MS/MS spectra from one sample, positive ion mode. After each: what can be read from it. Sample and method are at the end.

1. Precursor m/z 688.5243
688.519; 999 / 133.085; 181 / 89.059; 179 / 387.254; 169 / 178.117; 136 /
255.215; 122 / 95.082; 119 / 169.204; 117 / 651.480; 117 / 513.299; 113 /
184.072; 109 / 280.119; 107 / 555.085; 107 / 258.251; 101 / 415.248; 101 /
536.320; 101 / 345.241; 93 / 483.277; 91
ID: [M+H]+ of PC O-30:2, C38H74NO7P (rule-based lipid annotation). Sum composition; the individual chains are not resolved. Observed at 6.6 min.
Peak assignments: m/z 688.519 precursor; m/z 415.248 C21H38NO5P+•; m/z 345.241 C22H33O3+; m/z 184.072 C5H15NO4P+

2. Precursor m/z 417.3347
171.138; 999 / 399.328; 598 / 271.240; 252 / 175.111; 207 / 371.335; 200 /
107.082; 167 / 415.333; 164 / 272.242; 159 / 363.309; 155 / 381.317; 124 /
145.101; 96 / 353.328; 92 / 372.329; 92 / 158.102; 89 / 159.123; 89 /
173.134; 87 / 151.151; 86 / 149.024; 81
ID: Composition C27H45O3+; not identified further. Class: Steroids and steroid derivatives. (p = 0.98). Observed at 7.3 min.
Structure candidates for C27H44O3 [M+H]+, most likely first: Secalciferol, C=C1CCC(O)CC1=CC=C1CCCC2(C)C1CCC2C(C)CCC(O)C(C)(C)O (0.27); Tacalcitol, C=C1C(=CC=C2CCCC3(C)C2CCC3C(C)CCC(O)C(C)C)CC(O)CC1O (0.20); 1alpha,25-Dihydroxy-previtamin D3, CC1=C(C=CC2=CCCC3(C)C2CCC3C(C)CCCC(C)(C)O)CC(O)CC1O (0.14); 3beta,26-dihydroxycholest-5-en-7-one, CC(CO)CCCC(C)C1CCC2C3C(=O)C=C4CC(O)CCC4(C)C3CCC12C (0.06); not listed (0.33)
Peak assignments: m/z 399.328 C27H43O2+ (loss of H2O); m/z 381.317 C27H41O+ (loss of 2 H2O); m/z 271.240 C20H31+; m/z 175.111 C12H15O+; m/z 171.138 C10H19O2+; m/z 149.024 C8H5O3+; m/z 145.101 C11H13+

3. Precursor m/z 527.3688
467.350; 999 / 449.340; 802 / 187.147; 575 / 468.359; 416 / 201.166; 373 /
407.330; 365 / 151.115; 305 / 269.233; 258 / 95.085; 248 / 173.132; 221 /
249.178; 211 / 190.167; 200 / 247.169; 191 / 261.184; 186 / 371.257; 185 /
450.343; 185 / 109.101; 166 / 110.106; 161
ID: Composition C33H51O5+; not identified further. (p = 0.99). Observed at 7.8 min.
Structure candidates for C33H50O5 [M+H]+, most likely first: COC(=O)C12CCC3(C)C(=CCC4C5(C)CCC(=O)C(C)(C)C5CCC43C)C1CC(C)(C)C(OC(C)=O)C2 (0.06); COC(=O)C12CCC(C)=C(C=CC34OC3(C)CCC3C(C)(C)C(OC(C)=O)CCC34C)C1CC(C)(C)CC2 (0.05); not listed (0.89)
Peak assignments: m/z 468.359 C31H48O3+•; m/z 467.350 C31H47O3+ (loss of C2H4O2); m/z 449.340 C31H45O2+ (loss of C2H6O3); m/z 407.330 C29H43O+; m/z 371.257 C24H35O3+; m/z 261.184 C17H25O2+; m/z 247.169 C16H23O2+; m/z 187.147 C14H19+; m/z 173.132 C13H17+; m/z 109.101 C8H13+; m/z 95.085 C7H11+

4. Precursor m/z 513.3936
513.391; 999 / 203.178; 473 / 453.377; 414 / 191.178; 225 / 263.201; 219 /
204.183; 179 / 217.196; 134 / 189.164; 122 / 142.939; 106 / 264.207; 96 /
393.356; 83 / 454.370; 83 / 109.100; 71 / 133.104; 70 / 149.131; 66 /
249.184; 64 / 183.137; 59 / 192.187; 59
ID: Composition C33H53O4+; not identified further. Class: Prenol lipids. (p = 0.99). Observed at 8.8 min.
Peak assignments: m/z 513.391 precursor; m/z 264.207 C17H28O2+•; m/z 263.201 C17H27O2+; m/z 249.184 C16H25O2+; m/z 217.196 C16H25+; m/z 203.178 C15H23+; m/z 191.178 C14H23+; m/z 189.164 C14H21+; m/z 183.137 C11H19O2+

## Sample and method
Organism or sample type: Homo sapiens
Instrument: maXis
Preparation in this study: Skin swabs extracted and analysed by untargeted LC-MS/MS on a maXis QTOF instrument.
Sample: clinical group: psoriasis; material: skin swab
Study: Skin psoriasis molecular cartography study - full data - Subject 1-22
